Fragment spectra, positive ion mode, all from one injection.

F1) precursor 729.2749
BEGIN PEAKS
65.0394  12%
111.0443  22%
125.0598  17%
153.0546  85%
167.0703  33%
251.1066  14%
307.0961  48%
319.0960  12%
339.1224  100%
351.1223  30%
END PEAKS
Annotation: Ion formula C37H45O15+; adduct and structure open. (p = 0.92). Energy setting: 27.5.
Annotated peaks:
  351.1223: C21H19O5+
  339.1224: C20H19O5+
  319.0960: C20H15O4+
  307.0961: C19H15O4+
  251.1066: C17H15O2+
  167.0703: C9H11O3+
  153.0546: C8H9O3+
  125.0598: C7H9O2+
  111.0443: C6H7O2+
  65.0394: C5H5+

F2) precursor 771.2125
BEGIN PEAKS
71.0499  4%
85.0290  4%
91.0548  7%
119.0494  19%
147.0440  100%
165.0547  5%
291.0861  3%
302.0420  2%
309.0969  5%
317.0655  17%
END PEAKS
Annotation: Ion formula C37H39O18+; adduct and structure open. (p = 0.96). Energy setting: 27.5.
Annotated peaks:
  317.0655: C16H13O7+
  309.0969: C15H17O7+
  165.0547: C9H9O3+
  147.0440: C9H7O2+
  119.0494: C8H7O+
  91.0548: C7H7+
  85.0290: C4H5O2+

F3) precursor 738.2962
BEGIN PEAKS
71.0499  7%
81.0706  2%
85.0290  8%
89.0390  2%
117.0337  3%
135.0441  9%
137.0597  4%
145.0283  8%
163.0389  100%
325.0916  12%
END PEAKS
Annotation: C35H48NO16+; most likely C35H44O16 as [M+NH4]+. No structure assigned. (p = 0.91). Energy setting: 27.5.
Annotated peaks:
  325.0916: C15H17O8+
  163.0389: C9H7O3+
  145.0283: C9H5O2+
  135.0441: C8H7O2+
  85.0290: C4H5O2+
  71.0499: C4H7O+

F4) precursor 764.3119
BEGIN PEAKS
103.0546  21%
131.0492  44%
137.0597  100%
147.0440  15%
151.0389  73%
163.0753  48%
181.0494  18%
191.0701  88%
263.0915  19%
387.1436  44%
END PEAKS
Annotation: C37H50NO16+; most likely C37H46O16 as [M+NH4]+. No structure assigned. (p = 0.99). Energy setting: 27.5.
Annotated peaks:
  387.1436: C21H23O7+
  263.0915: C14H15O5+
  191.0701: C11H11O3+
  181.0494: C9H9O4+
  163.0753: C10H11O2+
  151.0389: C8H7O3+
  147.0440: C9H7O2+
  137.0597: C8H9O2+
  131.0492: C9H7O+
  103.0546: C8H7+

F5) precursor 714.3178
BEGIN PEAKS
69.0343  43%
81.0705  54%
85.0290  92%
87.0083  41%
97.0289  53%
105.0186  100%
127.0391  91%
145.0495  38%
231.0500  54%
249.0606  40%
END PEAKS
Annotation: C30H52NO18+; most likely C30H48O18 as [M+NH4]+. No structure assigned. (p = 0.99). Energy setting: 27.5.
Annotated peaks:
  249.0606: C9H13O8+
  231.0500: C9H11O7+
  145.0495: C6H9O4+
  127.0391: C6H7O3+
  105.0186: C3H5O4+
  97.0289: C5H5O2+
  87.0083: C3H3O3+
  85.0290: C4H5O2+
  81.0705: C6H9+
  69.0343: C4H5O+

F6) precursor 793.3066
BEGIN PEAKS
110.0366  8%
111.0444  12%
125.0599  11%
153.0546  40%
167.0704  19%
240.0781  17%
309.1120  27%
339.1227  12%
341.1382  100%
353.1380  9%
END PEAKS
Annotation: Ion formula C42H49O15+; adduct and structure open. (p = 0.94). Energy setting: 27.5.
Annotated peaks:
  353.1380: C21H21O5+
  341.1382: C20H21O5+
  339.1227: C20H19O5+
  309.1120: C19H17O4+
  240.0781: C15H12O3+•
  167.0704: C9H11O3+
  153.0546: C8H9O3+
  125.0599: C7H9O2+
  111.0444: C6H7O2+

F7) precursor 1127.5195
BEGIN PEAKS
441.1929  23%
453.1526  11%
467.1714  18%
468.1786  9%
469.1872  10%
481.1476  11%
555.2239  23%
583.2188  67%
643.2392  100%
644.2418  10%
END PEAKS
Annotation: No annotation. Energy setting: 27.5.

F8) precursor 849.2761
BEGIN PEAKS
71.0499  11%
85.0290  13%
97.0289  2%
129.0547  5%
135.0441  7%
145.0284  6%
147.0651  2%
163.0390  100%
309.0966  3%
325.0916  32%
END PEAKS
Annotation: No confident match or formula. Energy setting: 27.5.

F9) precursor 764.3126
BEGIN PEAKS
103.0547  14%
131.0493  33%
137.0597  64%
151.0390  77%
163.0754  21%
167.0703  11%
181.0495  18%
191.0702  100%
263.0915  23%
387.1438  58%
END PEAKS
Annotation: C37H50NO16+; most likely C37H46O16 as [M+NH4]+. No structure assigned. Likely class: Lignan glycosides. (p = 0.98). Energy setting: 27.5.
Annotated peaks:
  387.1438: C21H23O7+
  263.0915: C14H15O5+
  191.0702: C11H11O3+
  181.0495: C9H9O4+
  167.0703: C9H11O3+
  163.0754: C10H11O2+
  151.0390: C8H7O3+
  137.0597: C8H9O2+
  131.0493: C9H7O+
  103.0547: C8H7+

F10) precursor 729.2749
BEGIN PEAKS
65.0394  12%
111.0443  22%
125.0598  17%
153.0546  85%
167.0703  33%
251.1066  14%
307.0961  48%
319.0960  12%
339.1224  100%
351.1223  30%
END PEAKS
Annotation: Ion formula C37H45O15+; adduct and structure open. (p = 0.92). Energy setting: 27.5.
Annotated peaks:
  351.1223: C21H19O5+
  339.1224: C20H19O5+
  319.0960: C20H15O4+
  307.0961: C19H15O4+
  251.1066: C17H15O2+
  167.0703: C9H11O3+
  153.0546: C8H9O3+
  125.0598: C7H9O2+
  111.0443: C6H7O2+
  65.0394: C5H5+

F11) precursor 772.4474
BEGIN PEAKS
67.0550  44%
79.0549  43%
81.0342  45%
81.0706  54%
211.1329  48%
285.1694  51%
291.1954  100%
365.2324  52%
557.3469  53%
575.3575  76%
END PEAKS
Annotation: C39H66NO14+; most likely C39H62O14 as [M+NH4]+. No structure assigned. (p = 0.94). Energy setting: 27.5.
Annotated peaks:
  575.3575: C33H51O8+
  365.2324: C21H33O5+
  291.1954: C18H27O3+
  285.1694: C15H25O5+
  211.1329: C12H19O3+
  81.0706: C6H9+
  81.0342: C5H5O+
  79.0549: C6H7+
  67.0550: C5H7+

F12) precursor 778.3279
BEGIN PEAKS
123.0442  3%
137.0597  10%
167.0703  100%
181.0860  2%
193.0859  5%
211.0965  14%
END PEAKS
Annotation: Not annotated. Energy setting: 27.5.

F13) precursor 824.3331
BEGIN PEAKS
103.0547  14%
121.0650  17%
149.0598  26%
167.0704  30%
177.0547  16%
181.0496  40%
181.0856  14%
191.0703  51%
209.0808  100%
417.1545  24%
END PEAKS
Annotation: C39H54NO18+; most likely C39H50O18 as [M+NH4]+. No structure assigned. Likely class: Lignan glycosides. (p = 0.94). Energy setting: 27.5.
Annotated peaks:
  417.1545: C22H25O8+
  209.0808: C11H13O4+
  191.0703: C11H11O3+
  181.0856: C10H13O3+
  181.0496: C9H9O4+
  177.0547: C10H9O3+
  167.0704: C9H11O3+
  149.0598: C9H9O2+
  121.0650: C8H9O+
  103.0547: C8H7+
Chance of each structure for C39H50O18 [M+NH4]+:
  COc1cc(C2OCC3C(c4cc(OC)c(OC(CO)C(O)c5cc(OC)c(OC6OC(CO)C(O)C(O)C6O)c(OC)c5)c(OC)c4)OCC23)cc(OC)c1O 9%
  COc1cc(C(O)C(CO)Oc2c(OC)cc(C3OCC4C(c5cc(OC)c(OC6OC(CO)C(O)C(O)C6O)c(OC)c5)OCC34)cc2OC)cc(OC)c1O 7%
  none of these 84%

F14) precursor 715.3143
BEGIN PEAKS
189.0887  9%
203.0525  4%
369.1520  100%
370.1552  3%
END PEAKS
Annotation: Ion formula C32H52NaO16+; adduct and structure open. (p = 0.95). Energy setting: 27.5.
Annotated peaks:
  369.1520: C16H26NaO8+
  203.0525: C6H12NaO6+
  189.0887: C10H14NaO2+

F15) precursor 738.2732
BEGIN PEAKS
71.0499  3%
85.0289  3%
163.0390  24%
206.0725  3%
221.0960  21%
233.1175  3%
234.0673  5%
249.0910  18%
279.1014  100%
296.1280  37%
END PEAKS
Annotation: No confident match or formula. Energy setting: 27.5.

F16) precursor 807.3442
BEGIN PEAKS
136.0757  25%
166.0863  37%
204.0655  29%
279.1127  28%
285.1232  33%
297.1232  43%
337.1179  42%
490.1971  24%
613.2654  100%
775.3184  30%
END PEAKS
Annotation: C41H51N4O13+; most likely C41H50N4O13 as [M+H]+. No structure assigned. Likely class: Tetrapyrroles and derivatives. (p = 0.98). Energy setting: 27.5.
Annotated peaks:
  775.3184: C40H47N4O12+ loss of CH4O
  490.1971: C27H28N3O6+
  337.1179: C19H17N2O4+
  297.1232: C17H17N2O3+
  285.1232: C16H17N2O3+
  279.1127: C17H15N2O2+
  204.0655: C11H10NO3+
  166.0863: C9H12NO2+
  136.0757: C8H10NO+
Chance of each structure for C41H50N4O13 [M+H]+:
  C=CC1=C(C)C(Cc2[nH]c(C3c4[nH]c(Cc5[nH]c(C=O)c(C)c5CCOC5OC(CO)C(O)C(O)C5O)c(C)c4C(=O)C3C(=O)OC)c(CCC(=O)O)c2C)NC1=O 47%
  none of these 53%

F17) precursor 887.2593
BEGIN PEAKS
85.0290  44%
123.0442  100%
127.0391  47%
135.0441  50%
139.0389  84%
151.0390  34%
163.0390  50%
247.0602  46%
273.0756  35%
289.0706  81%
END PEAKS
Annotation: C42H47O21+; most likely C42H46O21 as [M+H]+. No structure assigned. Likely class: Flavonoids. (p = 0.98). Energy setting: 27.5.
Annotated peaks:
  289.0706: C15H13O6+
  273.0756: C15H13O5+
  247.0602: C13H11O5+
  163.0390: C9H7O3+
  151.0390: C8H7O3+
  139.0389: C7H7O3+
  135.0441: C8H7O2+
  127.0391: C6H7O3+
  123.0442: C7H7O2+
  85.0290: C4H5O2+

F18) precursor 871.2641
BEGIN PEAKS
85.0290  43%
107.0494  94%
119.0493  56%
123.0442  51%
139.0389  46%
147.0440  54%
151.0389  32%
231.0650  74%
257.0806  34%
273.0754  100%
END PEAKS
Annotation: Ion formula C42H47O20+; adduct and structure open. Likely class: Flavonoids. (p = 0.98). Energy setting: 27.5.
Annotated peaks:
  273.0754: C15H13O5+
  257.0806: C15H13O4+
  231.0650: C13H11O4+
  151.0389: C8H7O3+
  147.0440: C9H7O2+
  139.0389: C7H7O3+
  123.0442: C7H7O2+
  119.0493: C8H7O+
  107.0494: C7H7O+
  85.0290: C4H5O2+

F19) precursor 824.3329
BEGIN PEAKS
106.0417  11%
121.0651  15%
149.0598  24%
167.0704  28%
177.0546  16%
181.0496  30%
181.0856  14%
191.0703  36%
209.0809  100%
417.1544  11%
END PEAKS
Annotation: C39H54NO18+; most likely C39H50O18 as [M+NH4]+. No structure assigned. Likely class: Lignan glycosides. (p = 0.99). Energy setting: 27.5.
Annotated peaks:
  417.1544: C22H25O8+
  209.0809: C11H13O4+
  191.0703: C11H11O3+
  181.0856: C10H13O3+
  181.0496: C9H9O4+
  177.0546: C10H9O3+
  167.0704: C9H11O3+
  149.0598: C9H9O2+
  121.0651: C8H9O+
  106.0417: C7H6O+•

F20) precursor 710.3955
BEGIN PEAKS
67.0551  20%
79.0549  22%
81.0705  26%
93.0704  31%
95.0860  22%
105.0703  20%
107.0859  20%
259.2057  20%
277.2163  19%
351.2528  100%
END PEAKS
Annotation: C33H60NO15+; most likely C33H56O15 as [M+NH4]+. No structure assigned. (p = 0.92). Energy setting: 27.5.
Annotated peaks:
  351.2528: C21H35O4+
  277.2163: C18H29O2+
  259.2057: C18H27O+
  107.0859: C8H11+
  105.0703: C8H9+
  95.0860: C7H11+
  93.0704: C7H9+
  81.0705: C6H9+
  79.0549: C6H7+
  67.0551: C5H7+

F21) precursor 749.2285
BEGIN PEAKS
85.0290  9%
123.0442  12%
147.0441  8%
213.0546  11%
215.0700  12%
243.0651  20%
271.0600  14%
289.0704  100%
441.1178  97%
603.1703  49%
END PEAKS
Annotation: Ion formula probably C35H41O18+. (p = 0.70). Energy setting: 27.5.
Annotated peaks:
  603.1703: C29H31O14+
  441.1178: C23H21O9+
  289.0704: C15H13O6+
  271.0600: C15H11O5+
  243.0651: C14H11O4+
  215.0700: C13H11O3+
  213.0546: C13H9O3+
  147.0441: C9H7O2+
  123.0442: C7H7O2+
  85.0290: C4H5O2+

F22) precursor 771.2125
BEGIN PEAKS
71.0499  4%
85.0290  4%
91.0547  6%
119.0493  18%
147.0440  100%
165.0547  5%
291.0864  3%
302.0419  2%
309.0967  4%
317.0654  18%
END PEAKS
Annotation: Ion formula C37H39O18+; adduct and structure open. Likely class: Flavonoids. (p = 0.96). Energy setting: 27.5.
Annotated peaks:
  317.0654: C16H13O7+
  309.0967: C15H17O7+
  165.0547: C9H9O3+
  147.0440: C9H7O2+
  119.0493: C8H7O+
  91.0547: C7H7+

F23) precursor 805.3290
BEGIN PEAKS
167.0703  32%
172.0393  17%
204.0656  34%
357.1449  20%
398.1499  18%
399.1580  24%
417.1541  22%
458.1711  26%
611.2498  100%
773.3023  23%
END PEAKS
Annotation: Level 3: C41H48N4O13 | [M+H]+ | Ep-PxB-5 or isomer | C=CC1=C(C)C(=Cc2[nH]c(C3c4[nH]c(Cc5[nH]c(C=O)c(C)c5CCOC5OC(CO)C(O)C(O)C5O)c(C)c4C(=O)C3C(=O)OC)c(CCC(=O)O)c2C)NC1=O. Energy setting: 27.5.
Annotated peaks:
  773.3023: C40H45N4O12+ loss of CH4O
  458.1711: C26H24N3O5+
  399.1580: C24H21N3O3+•
  398.1499: C24H20N3O3+
  357.1449: C19H21N2O5+
  204.0656: C11H10NO3+

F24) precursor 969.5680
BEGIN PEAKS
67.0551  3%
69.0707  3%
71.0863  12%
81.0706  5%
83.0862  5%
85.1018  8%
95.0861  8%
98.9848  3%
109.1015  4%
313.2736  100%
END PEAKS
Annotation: Ion formula C44H91O18P2+; adduct and structure open. (p = 0.92). Energy setting: 27.5.
Annotated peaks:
  313.2736: C19H37O3+
  109.1015: C8H13+
  95.0861: C7H11+
  85.1018: C6H13+
  83.0862: C6H11+
  81.0706: C6H9+
  71.0863: C5H11+

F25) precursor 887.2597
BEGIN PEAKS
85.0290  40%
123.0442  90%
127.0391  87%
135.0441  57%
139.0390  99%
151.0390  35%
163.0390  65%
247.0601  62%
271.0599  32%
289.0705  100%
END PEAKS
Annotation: C42H47O21+; most likely C42H46O21 as [M+H]+. No structure assigned. Likely class: Flavonoids. (p = 0.98). Energy setting: 27.5.
Annotated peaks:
  289.0705: C15H13O6+
  271.0599: C15H11O5+
  247.0601: C13H11O5+
  163.0390: C9H7O3+
  151.0390: C8H7O3+
  139.0390: C7H7O3+
  135.0441: C8H7O2+
  127.0391: C6H7O3+
  123.0442: C7H7O2+
  85.0290: C4H5O2+

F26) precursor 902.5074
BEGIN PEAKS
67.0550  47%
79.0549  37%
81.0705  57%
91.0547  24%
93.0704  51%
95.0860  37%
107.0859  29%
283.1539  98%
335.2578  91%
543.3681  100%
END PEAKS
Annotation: C45H76NO17+; most likely C45H72O17 as [M+NH4]+. No structure assigned. (p = 0.94). Energy setting: 27.5.
Annotated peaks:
  543.3681: C33H51O6+
  335.2578: C21H35O3+
  283.1539: C15H23O5+
  107.0859: C8H11+
  95.0860: C7H11+
  93.0704: C7H9+
  91.0547: C7H7+
  81.0705: C6H9+
  79.0549: C6H7+
  67.0550: C5H7+

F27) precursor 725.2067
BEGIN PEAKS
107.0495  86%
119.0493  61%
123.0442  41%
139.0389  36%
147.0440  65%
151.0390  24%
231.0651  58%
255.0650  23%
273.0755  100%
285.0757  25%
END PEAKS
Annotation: C36H37O16+; most likely C36H36O16 as [M+H]+. No structure assigned. Likely class: Flavonoids. (p = 0.97). Energy setting: 27.5.
Annotated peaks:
  285.0757: C16H13O5+
  273.0755: C15H13O5+
  255.0650: C15H11O4+
  231.0651: C13H11O4+
  151.0390: C8H7O3+
  147.0440: C9H7O2+
  139.0389: C7H7O3+
  123.0442: C7H7O2+
  119.0493: C8H7O+
  107.0495: C7H7O+
Chance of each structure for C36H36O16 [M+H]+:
  OCC1OC(OC2Cc3c(O)cc(O)c(C4c5c(O)cc(O)cc5OC(c5ccc(O)cc5)C4O)c3OC2c2ccc(O)c(O)c2)C(O)C(O)C1O 9%
  OCC1OC(OC2C(c3ccc(O)cc3)Oc3cc(O)cc(O)c3C2c2c(O)cc(O)c3c2OC(c2ccc(O)c(O)c2)C(O)C3)C(O)C(O)C1O 4%
  none of these 87%

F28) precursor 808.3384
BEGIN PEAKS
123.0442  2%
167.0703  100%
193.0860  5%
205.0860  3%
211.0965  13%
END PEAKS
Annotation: C39H54NO17+; most likely C39H50O17 as [M+NH4]+. No structure assigned. Likely class: Lignan glycosides. (p = 0.97). Energy setting: 27.5.
Annotated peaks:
  211.0965: C11H15O4+
  193.0860: C11H13O3+
  167.0703: C9H11O3+

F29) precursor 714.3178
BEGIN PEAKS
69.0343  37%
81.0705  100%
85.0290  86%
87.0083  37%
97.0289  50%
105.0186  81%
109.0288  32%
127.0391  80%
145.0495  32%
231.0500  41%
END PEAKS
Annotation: Ion formula C30H52NO18+; adduct and structure open. Likely class: Organooxygen compounds. (p = 0.99). Energy setting: 27.5.
Annotated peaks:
  231.0500: C9H11O7+
  145.0495: C6H9O4+
  127.0391: C6H7O3+
  109.0288: C6H5O2+
  105.0186: C3H5O4+
  97.0289: C5H5O2+
  87.0083: C3H3O3+
  85.0290: C4H5O2+
  81.0705: C6H9+
  69.0343: C4H5O+

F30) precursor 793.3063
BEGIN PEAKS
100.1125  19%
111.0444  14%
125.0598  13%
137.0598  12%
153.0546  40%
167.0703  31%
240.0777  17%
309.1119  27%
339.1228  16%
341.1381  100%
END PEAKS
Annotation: Ion formula C42H49O15+; adduct and structure open. (p = 0.94). Energy setting: 27.5.
Annotated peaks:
  341.1381: C20H21O5+
  339.1228: C20H19O5+
  309.1119: C19H17O4+
  240.0777: C15H12O3+•
  167.0703: C9H11O3+
  153.0546: C8H9O3+
  137.0598: C8H9O2+
  125.0598: C7H9O2+
  111.0444: C6H7O2+

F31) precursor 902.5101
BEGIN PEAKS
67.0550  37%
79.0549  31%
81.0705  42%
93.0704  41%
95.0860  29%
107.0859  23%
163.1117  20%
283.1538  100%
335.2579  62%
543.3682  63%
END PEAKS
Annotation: C45H76NO17+; most likely C45H72O17 as [M+NH4]+. No structure assigned. (p = 0.94). Energy setting: 27.5.
Annotated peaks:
  543.3682: C33H51O6+
  335.2579: C21H35O3+
  283.1538: C15H23O5+
  163.1117: C11H15O+
  107.0859: C8H11+
  95.0860: C7H11+
  93.0704: C7H9+
  81.0705: C6H9+
  79.0549: C6H7+
  67.0550: C5H7+

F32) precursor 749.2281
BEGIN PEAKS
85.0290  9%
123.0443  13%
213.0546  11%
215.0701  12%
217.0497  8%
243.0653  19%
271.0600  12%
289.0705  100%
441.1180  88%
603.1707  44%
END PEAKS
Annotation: Ion formula probably C35H41O18+. (p = 0.70). Energy setting: 27.5.
Annotated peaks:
  603.1707: C29H31O14+
  441.1180: C23H21O9+
  289.0705: C15H13O6+
  271.0600: C15H11O5+
  243.0653: C14H11O4+
  217.0497: C12H9O4+
  215.0701: C13H11O3+
  213.0546: C13H9O3+
  123.0443: C7H7O2+
  85.0290: C4H5O2+

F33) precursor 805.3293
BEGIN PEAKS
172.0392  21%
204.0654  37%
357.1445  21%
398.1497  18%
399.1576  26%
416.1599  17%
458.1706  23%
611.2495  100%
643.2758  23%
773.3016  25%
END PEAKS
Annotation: Level 3: C41H48N4O13 | [M+H]+ | Ep-PxB-5 or isomer | C=CC1=C(C)C(=Cc2[nH]c(C3c4[nH]c(Cc5[nH]c(C=O)c(C)c5CCOC5OC(CO)C(O)C(O)C5O)c(C)c4C(=O)C3C(=O)OC)c(CCC(=O)O)c2C)NC1=O. Energy setting: 27.5.
Annotated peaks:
  773.3016: C40H45N4O12+ loss of CH4O
  458.1706: C26H24N3O5+
  416.1599: C24H22N3O4+
  399.1576: C24H21N3O3+•
  398.1497: C24H20N3O3+
  357.1445: C19H21N2O5+
  204.0654: C11H10NO3+

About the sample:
Source given for the study: Michelia maudiae
Instrument: Q Exactive
Study: Reference metabolome of Michelia maudiae, several tissues, redundant spectra removed
